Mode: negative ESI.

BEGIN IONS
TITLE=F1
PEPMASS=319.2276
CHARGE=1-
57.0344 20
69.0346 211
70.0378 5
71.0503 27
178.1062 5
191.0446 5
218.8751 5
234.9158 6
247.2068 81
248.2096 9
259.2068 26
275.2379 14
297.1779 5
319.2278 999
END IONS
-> Peaks explained: 275.2379 C19H31O-, 259.2068 C18H27O-, 247.2068 C17H27O-, 71.0503 C4H7O-, 69.0346 C4H5O-, 57.0344 C3H5O-. The ion is C20H31O3-. Confidence 0.99. Energy setting: 27.5.

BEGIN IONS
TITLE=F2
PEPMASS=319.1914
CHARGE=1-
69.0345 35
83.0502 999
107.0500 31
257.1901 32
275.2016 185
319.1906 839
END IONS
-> The ion is C19H27O4-. Confidence 1.00. Energy setting: 27.5.

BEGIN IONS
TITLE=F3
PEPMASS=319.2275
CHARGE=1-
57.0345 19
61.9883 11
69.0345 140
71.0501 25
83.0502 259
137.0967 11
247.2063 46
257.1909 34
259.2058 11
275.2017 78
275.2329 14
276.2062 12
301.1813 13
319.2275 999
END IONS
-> Fragments: 275.2017 C18H27O2-, 257.1909 C18H25O-, 247.2063 C17H27O-, 83.0502 C5H7O-, 71.0501 C4H7O-, 69.0345 C4H5O-. The ion is C20H31O3-. Confidence 1.00. Energy setting: 27.5.

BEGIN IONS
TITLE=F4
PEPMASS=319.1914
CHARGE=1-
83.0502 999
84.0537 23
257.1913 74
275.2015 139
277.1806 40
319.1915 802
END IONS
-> The ion is C19H27O4-. Confidence 1.00. Energy setting: 27.5.

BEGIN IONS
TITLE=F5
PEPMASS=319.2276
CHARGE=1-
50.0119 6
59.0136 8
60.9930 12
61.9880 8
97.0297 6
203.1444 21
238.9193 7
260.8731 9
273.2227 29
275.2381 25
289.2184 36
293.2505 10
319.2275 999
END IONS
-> The ion is C20H31O3-. Confidence 0.99. Energy setting: 27.5.

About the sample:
Study organism: Sagittaria trifolia
Mass spectrometer: Q Exactive
Dataset: Reference metabolome of Sagittaria trifolia, several tissues, redundant spectra removed
